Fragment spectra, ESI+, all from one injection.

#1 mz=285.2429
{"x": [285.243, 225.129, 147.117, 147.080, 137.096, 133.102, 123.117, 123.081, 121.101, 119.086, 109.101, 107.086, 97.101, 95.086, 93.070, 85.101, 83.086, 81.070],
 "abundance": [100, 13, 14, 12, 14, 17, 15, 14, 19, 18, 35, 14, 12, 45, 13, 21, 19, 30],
 "assignment": ["C17H33O3+ (precursor)", "", "C11H15+", "", "C9H13O+", "C10H13+", "C9H15+", "", "", "C9H11+", "C8H13+", "C8H11+", "C7H13+", "C7H11+", "C7H9+", "C6H13+", "C6H11+", "C6H9+"]}
The ion is C17H33O3+. Confidence 1.00. RT = 9.5 min

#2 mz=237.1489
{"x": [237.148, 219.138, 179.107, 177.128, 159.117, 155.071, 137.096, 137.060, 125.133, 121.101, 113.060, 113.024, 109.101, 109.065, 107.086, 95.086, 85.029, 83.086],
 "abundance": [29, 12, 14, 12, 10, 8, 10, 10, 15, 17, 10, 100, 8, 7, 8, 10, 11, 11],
 "assignment": ["C14H21O3+ (precursor)", "C14H19O2+", "C11H15O2+", "C12H17O+", "C12H15+", "C8H11O3+", "C9H13O+", "C8H9O2+", "C9H17+", "", "C6H9O2+", "C5H5O3+", "C8H13+", "C7H9O+", "C8H11+", "C7H11+", "C4H5O2+", "C6H11+"]}
The ion is C14H21O3+. Confidence 1.00. RT = 9.3 min

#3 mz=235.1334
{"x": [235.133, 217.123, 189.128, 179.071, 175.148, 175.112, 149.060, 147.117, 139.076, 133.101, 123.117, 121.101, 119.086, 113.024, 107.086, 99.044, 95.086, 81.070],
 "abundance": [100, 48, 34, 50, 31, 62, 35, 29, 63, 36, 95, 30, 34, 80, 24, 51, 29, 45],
 "assignment": ["C14H19O3+ (precursor)", "C14H17O2+", "C13H17O+", "C10H11O3+", "", "C12H15O+", "C9H9O2+", "C11H15+", "C8H11O2+", "C10H13+", "C9H15+", "", "C9H11+", "C5H5O3+", "C8H11+", "C5H7O2+", "C7H11+", "C6H9+"]}
The ion is C14H19O3+. Confidence 1.00. RT = 9.4 min

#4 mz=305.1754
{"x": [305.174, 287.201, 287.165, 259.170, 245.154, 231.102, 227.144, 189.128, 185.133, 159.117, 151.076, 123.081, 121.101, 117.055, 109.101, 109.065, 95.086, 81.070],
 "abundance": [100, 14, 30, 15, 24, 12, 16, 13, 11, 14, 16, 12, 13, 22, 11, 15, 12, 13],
 "assignment": ["C18H25O4+ (precursor)", "", "C18H23O3+", "C17H23O2+", "C16H21O2+", "C14H15O3+", "C16H19O+", "C13H17O+", "C14H17+", "C12H15+", "C9H11O2+", "", "", "C5H9O3+", "C8H13+", "C7H9O+", "C7H11+", "C6H9+"]}
The ion is C18H25O4+. Confidence 1.00. RT = 9.4 min

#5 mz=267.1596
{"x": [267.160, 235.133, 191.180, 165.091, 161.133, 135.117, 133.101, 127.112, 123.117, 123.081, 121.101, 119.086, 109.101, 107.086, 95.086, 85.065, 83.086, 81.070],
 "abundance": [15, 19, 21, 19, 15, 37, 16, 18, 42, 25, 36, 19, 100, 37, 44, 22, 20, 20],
 "assignment": ["C15H23O4+ (precursor)", "C14H19O3+", "", "C10H13O2+", "C12H17+", "C10H15+", "C10H13+", "C8H15O+", "C9H15+", "", "", "C9H11+", "C8H13+", "C8H11+", "C7H11+", "C5H9O+", "C6H11+", "C6H9+"]}
The ion is C15H23O4+. Confidence 0.99. RT = 9.6 min

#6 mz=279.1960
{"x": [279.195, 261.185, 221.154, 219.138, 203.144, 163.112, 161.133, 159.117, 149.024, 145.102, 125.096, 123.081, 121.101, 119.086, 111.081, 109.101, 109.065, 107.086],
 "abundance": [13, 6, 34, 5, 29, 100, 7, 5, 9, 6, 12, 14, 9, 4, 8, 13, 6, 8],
 "assignment": ["C17H27O3+ (precursor)", "C17H25O2+", "C14H21O2+", "C14H19O2+", "C14H19O+", "C11H15O+", "C12H17+", "C12H15+", "", "C11H13+", "C8H13O+", "", "", "C9H11+", "C7H11O+", "C8H13+", "C7H9O+", "C8H11+"]}
The ion is C17H27O3+. Confidence 1.00. RT = 9.5 min

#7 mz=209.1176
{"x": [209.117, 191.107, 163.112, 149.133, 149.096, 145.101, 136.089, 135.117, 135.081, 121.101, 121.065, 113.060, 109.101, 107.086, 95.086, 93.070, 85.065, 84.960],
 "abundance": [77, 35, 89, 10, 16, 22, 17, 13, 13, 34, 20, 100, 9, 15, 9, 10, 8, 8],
 "assignment": ["C12H17O3+ (precursor)", "C12H15O2+", "C11H15O+", "", "C10H13O+", "C11H13+", "C9H12O+•", "C10H15+", "C9H11O+", "", "C8H9O+", "C6H9O2+", "C8H13+", "C8H11+", "C7H11+", "C7H9+", "C5H9O+", ""]}
The ion is C12H17O3+. Confidence 1.00. RT = 9.3 min

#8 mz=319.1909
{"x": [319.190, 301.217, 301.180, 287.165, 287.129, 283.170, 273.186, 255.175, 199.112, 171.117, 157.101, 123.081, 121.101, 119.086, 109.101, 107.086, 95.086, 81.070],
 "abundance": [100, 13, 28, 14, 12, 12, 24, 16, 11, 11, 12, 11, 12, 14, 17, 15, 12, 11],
 "assignment": ["C19H27O4+ (precursor)", "", "C19H25O3+", "", "", "C19H23O2+", "C18H25O2+", "C18H23O+", "C14H15O+", "C13H15+", "C12H13+", "", "", "C9H11+", "C8H13+", "C8H11+", "C7H11+", "C6H9+"]}
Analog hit: parthenolide | C=C1C(=O)OC2C1CCC(C)=CCCC1(C)OC21 | [M+H]+ | delta +70.0419 | +C4H6O. So [M+H]+ of C19H26O4. The scaffold is a hypothesis. RT = 9.4 min

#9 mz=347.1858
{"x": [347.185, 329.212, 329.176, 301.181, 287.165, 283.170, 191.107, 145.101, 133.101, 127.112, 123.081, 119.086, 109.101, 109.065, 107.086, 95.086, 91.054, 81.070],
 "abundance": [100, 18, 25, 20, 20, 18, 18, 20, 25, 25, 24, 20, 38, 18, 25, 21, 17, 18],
 "assignment": ["C20H27O5+ (precursor)", "", "C20H25O4+", "C19H25O3+", "C18H23O3+", "C19H23O2+", "C12H15O2+", "C11H13+", "C10H13+", "C8H15O+", "", "C9H11+", "C8H13+", "C7H9O+", "C8H11+", "C7H11+", "C7H7+", "C6H9+"]}
The ion is C20H27O5+. Confidence 1.00. RT = 9.5 min

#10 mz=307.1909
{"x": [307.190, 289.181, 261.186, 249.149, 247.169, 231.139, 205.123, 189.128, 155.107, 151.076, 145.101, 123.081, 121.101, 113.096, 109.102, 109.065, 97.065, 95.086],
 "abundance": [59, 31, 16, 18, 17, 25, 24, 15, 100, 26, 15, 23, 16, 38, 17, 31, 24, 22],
 "assignment": ["C18H27O4+ (precursor)", "C18H25O3+", "C17H25O2+", "C15H21O3+", "C16H23O2+", "C15H19O2+", "C13H17O2+", "C13H17O+", "C9H15O2+", "C9H11O2+", "C11H13+", "", "", "C7H13O+", "C8H13+", "C7H9O+", "C6H9O+", "C7H11+"]}
The ion is C18H27O4+. Confidence 1.00. RT = 9.2 min

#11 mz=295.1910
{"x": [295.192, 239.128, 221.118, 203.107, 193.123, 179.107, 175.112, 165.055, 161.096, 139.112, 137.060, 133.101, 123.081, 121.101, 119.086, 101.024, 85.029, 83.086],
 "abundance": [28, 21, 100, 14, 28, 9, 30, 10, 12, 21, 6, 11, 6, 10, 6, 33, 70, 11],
 "assignment": ["C17H27O4+ (precursor)", "C13H19O4+", "C13H17O3+", "", "C12H17O2+", "C11H15O2+", "C12H15O+", "C9H9O3+", "C11H13O+", "C9H15O+", "C8H9O2+", "C10H13+", "", "", "C9H11+", "C4H5O3+", "C4H5O2+", "C6H11+"]}
Ion C17H27O4+, likely [M+H]+ of C17H26O4; structure open. Confidence 0.86. RT = 9.6 min

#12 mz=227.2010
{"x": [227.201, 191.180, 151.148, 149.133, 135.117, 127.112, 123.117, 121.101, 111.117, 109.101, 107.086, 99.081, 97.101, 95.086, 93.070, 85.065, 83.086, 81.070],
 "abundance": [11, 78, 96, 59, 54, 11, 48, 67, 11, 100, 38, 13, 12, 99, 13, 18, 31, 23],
 "assignment": ["C14H27O2+ (precursor)", "C14H23+", "C11H19+", "C11H17+", "", "C8H15O+", "C9H15+", "", "C8H15+", "C8H13+", "C8H11+", "C6H11O+", "C7H13+", "C7H11+", "C7H9+", "C5H9O+", "C6H11+", "C6H9+"]}
The ion is C14H27O2+. Confidence 1.00. RT = 9.7 min

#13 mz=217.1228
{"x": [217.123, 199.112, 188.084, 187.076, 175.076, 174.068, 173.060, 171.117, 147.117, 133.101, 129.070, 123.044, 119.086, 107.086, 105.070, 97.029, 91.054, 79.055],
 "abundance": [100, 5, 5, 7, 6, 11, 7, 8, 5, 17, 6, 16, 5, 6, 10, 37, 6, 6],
 "assignment": ["C14H17O2+ (precursor)", "C14H15O+", "C12H12O2+•", "C12H11O2+", "C11H11O2+", "C11H10O2+•", "C11H9O2+", "C13H15+", "C11H15+", "C10H13+", "C10H9+", "C7H7O2+", "C9H11+", "C8H11+", "C8H9+", "C5H5O2+", "C7H7+", "C6H7+"]}
The ion is C14H17O2+. Confidence 1.00. RT = 9.6 min

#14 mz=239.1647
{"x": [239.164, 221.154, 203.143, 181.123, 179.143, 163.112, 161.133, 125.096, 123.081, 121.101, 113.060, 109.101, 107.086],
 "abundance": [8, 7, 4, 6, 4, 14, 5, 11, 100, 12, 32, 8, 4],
 "assignment": ["C14H23O3+ (precursor)", "C14H21O2+", "C14H19O+", "C11H17O2+", "C12H19O+", "C11H15O+", "C12H17+", "C8H13O+", "", "", "C6H9O2+", "C8H13+", "C8H11+"]}
The ion is C14H23O3+. Confidence 1.00. RT = 9.5 min

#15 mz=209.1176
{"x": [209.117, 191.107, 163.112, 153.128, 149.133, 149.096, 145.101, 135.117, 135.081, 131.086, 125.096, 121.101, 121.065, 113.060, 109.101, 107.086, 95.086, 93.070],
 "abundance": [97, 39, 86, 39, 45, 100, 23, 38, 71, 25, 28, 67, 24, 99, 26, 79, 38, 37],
 "assignment": ["C12H17O3+ (precursor)", "C12H15O2+", "C11H15O+", "C10H17O+", "", "C10H13O+", "C11H13+", "C10H15+", "C9H11O+", "C10H11+", "C8H13O+", "", "C8H9O+", "C6H9O2+", "C8H13+", "C8H11+", "C7H11+", "C7H9+"]}
The ion is C12H17O3+. Confidence 0.99. RT = 9.4 min

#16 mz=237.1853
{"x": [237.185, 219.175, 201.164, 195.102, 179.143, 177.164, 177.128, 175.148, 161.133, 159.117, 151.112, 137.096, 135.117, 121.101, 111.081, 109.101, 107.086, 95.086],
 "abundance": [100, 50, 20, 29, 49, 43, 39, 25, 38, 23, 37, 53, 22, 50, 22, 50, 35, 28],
 "assignment": ["C15H25O2+ (precursor)", "C15H23O+", "C15H21+", "", "C12H19O+", "C13H21+", "C12H17O+", "C13H19+", "C12H17+", "C12H15+", "C10H15O+", "C9H13O+", "C10H15+", "", "C7H11O+", "C8H13+", "C8H11+", "C7H11+"]}
The ion is C15H25O2+. Likely class: Prenol lipids. Confidence 1.00. RT = 9.3 min

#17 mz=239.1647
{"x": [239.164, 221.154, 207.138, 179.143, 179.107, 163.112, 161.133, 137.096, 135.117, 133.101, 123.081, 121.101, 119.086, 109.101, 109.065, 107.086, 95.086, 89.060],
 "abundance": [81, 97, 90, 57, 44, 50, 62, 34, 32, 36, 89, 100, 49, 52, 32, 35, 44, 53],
 "assignment": ["C14H23O3+ (precursor)", "C14H21O2+", "", "C12H19O+", "C11H15O2+", "C11H15O+", "C12H17+", "C9H13O+", "C10H15+", "C10H13+", "", "", "C9H11+", "C8H13+", "C7H9O+", "C8H11+", "C7H11+", ""]}
Level 3: related to the [M+H-H2O]+ ion of 5-hydroxyculmorin, CC1(C)C(O)CCC2(C)C3C(O)CC2(C)C(O)C31, with +O -CH2 (+1.9793 Da). Ion formula C14H23O3+. Treat the relationship as a lead only. RT = 9.4 min

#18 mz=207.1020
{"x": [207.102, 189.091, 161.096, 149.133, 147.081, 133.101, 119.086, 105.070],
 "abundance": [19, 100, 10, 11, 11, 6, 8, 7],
 "assignment": ["C12H15O3+ (precursor)", "C12H13O2+", "C11H13O+", "", "C10H11O+", "C10H13+", "C9H11+", "C8H9+"]}
The ion is C12H15O3+. Confidence 0.99. RT = 9.4 min

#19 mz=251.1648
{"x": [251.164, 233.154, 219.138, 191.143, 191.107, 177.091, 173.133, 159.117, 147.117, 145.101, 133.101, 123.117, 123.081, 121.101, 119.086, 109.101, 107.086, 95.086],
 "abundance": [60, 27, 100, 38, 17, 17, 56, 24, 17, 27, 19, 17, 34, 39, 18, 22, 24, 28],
 "assignment": ["C15H23O3+ (precursor)", "C15H21O2+", "C14H19O2+", "C13H19O+", "C12H15O2+", "C11H13O2+", "C13H17+", "C12H15+", "C11H15+", "C11H13+", "C10H13+", "C9H15+", "", "", "C9H11+", "C8H13+", "C8H11+", "C7H11+"]}
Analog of Methyl jasmonate (CCC=CCC1C(=O)CCC1CC(=O)OC); mass difference +26.0157, +C2H2. Formula C15H22O3, [M+H]+. Likely change: C2H2 more (two carbons and a double bond). The formula is firmer than the structure. RT = 9.6 min

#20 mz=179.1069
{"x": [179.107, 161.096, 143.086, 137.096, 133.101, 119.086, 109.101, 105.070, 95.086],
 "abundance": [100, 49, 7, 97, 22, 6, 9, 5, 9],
 "assignment": ["C11H15O2+ (precursor)", "C11H13O+", "C11H11+", "C9H13O+", "C10H13+", "C9H11+", "C8H13+", "C8H9+", "C7H11+"]}
The ion is C11H15O2+. Confidence 1.00. RT = 9.3 min

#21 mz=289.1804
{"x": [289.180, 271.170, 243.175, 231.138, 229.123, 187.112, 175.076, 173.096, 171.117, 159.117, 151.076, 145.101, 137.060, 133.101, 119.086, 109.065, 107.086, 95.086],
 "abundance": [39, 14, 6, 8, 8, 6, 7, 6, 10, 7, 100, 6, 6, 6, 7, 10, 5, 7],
 "assignment": ["C18H25O3+ (precursor)", "C18H23O2+", "C17H23O+", "C15H19O2+", "C15H17O2+", "C13H15O+", "C11H11O2+", "C12H13O+", "C13H15+", "C12H15+", "C9H11O2+", "C11H13+", "C8H9O2+", "C10H13+", "C9H11+", "C7H9O+", "C8H11+", "C7H11+"]}
The ion is C18H25O3+. Confidence 1.00. RT = 9.6 min

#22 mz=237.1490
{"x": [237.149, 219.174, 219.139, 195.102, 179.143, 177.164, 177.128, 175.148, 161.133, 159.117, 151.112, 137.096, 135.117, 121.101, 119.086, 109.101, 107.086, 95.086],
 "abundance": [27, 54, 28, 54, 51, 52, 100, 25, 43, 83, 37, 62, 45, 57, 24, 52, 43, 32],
 "assignment": ["C14H21O3+ (precursor)", "", "C14H19O2+", "C11H15O3+", "C12H19O+", "", "C12H17O+", "C13H19+", "C12H17+", "C12H15+", "C10H15O+", "C9H13O+", "C10H15+", "", "C9H11+", "C8H13+", "C8H11+", "C7H11+"]}
The ion is C14H21O3+. Confidence 1.00. RT = 9.2 min

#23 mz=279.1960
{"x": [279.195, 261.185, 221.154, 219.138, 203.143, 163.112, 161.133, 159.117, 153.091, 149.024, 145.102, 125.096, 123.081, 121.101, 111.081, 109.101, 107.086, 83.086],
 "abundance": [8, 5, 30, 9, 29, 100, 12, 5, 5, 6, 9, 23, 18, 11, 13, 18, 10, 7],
 "assignment": ["C17H27O3+ (precursor)", "C17H25O2+", "C14H21O2+", "C14H19O2+", "C14H19O+", "C11H15O+", "C12H17+", "C12H15+", "C9H13O2+", "", "C11H13+", "C8H13O+", "", "", "C7H11O+", "C8H13+", "C8H11+", "C6H11+"]}
The ion is C17H27O3+. Confidence 1.00. RT = 9.2 min

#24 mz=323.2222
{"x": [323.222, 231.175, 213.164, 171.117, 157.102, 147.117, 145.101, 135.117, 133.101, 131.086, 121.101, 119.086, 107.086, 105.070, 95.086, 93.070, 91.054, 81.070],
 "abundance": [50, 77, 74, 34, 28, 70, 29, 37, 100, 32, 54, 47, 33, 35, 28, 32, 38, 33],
 "assignment": ["C19H31O4+ (precursor)", "", "", "C13H15+", "C12H13+", "C11H15+", "C11H13+", "C10H15+", "C10H13+", "C10H11+", "", "C9H11+", "C8H11+", "C8H9+", "C7H11+", "C7H9+", "C7H7+", "C6H9+"]}
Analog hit: 3-HYDROXY-4-(SUCCIN-2-YL)-CARYOLANE delta-LACTONE | CC12CCC3C(CC3(C)C)C3(C1)OC(=O)CC(C(=O)O)C3CC2 | [M+H]+ | delta +2.0157 | +H2. That gives C19H30O4 ([M+H]+). Treat the relationship as a lead only. RT = 9.3 min

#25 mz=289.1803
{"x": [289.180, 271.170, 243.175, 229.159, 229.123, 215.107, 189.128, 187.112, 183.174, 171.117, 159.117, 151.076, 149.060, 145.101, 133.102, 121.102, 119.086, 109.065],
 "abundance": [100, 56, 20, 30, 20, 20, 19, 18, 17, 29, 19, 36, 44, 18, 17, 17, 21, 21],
 "assignment": ["C18H25O3+ (precursor)", "C18H23O2+", "C17H23O+", "C16H21O+", "C15H17O2+", "C14H15O2+", "C13H17O+", "C13H15O+", "", "C13H15+", "C12H15+", "C9H11O2+", "C9H9O2+", "C11H13+", "C10H13+", "", "C9H11+", "C7H9O+"]}
The ion is C18H25O3+. Confidence 1.00. RT = 9.4 min

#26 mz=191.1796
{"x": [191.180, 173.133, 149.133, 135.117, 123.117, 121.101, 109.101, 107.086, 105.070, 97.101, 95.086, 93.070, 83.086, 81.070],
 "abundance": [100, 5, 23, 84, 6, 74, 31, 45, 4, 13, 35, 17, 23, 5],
 "assignment": ["C14H23+ (precursor)", "", "C11H17+", "C10H15+", "C9H15+", "", "C8H13+", "C8H11+", "C8H9+", "C7H13+", "C7H11+", "C7H9+", "C6H11+", "C6H9+"]}
The ion is C14H23+. Confidence 1.00. RT = 9.7 min

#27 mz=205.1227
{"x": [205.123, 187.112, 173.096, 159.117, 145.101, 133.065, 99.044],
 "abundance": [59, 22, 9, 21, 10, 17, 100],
 "assignment": ["C13H17O2+ (precursor)", "C13H15O+", "C12H13O+", "C12H15+", "C11H13+", "C9H9O+", "C5H7O2+"]}
The ion is C13H17O2+. Confidence 1.00. RT = 9.5 min

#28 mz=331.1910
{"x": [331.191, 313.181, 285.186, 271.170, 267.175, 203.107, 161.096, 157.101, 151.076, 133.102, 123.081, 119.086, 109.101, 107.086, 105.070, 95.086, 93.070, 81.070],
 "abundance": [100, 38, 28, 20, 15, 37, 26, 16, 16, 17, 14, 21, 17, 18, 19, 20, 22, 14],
 "assignment": ["C20H27O4+ (precursor)", "C20H25O3+", "C19H25O2+", "C18H23O2+", "C19H23O+", "C13H15O2+", "C11H13O+", "C12H13+", "C9H11O2+", "C10H13+", "", "C9H11+", "C8H13+", "C8H11+", "C8H9+", "C7H11+", "C7H9+", "C6H9+"]}
The ion is C20H27O4+. Confidence 1.00. RT = 9.6 min

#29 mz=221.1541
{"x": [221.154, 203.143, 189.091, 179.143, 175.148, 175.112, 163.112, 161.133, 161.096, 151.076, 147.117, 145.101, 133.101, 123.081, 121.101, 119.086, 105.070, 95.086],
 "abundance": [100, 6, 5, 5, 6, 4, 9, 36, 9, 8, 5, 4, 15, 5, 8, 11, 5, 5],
 "assignment": ["C14H21O2+ (precursor)", "C14H19O+", "", "C12H19O+", "C13H19+", "C12H15O+", "C11H15O+", "C12H17+", "C11H13O+", "C9H11O2+", "C11H15+", "C11H13+", "C10H13+", "", "", "C9H11+", "C8H9+", "C7H11+"]}
The ion is C14H21O2+. Confidence 1.00. RT = 9.6 min

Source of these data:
Source given for the study: environmental samples
Instrument: Q Exactive
Material: coastal water dissolved organic matter (PPL extract)
Project: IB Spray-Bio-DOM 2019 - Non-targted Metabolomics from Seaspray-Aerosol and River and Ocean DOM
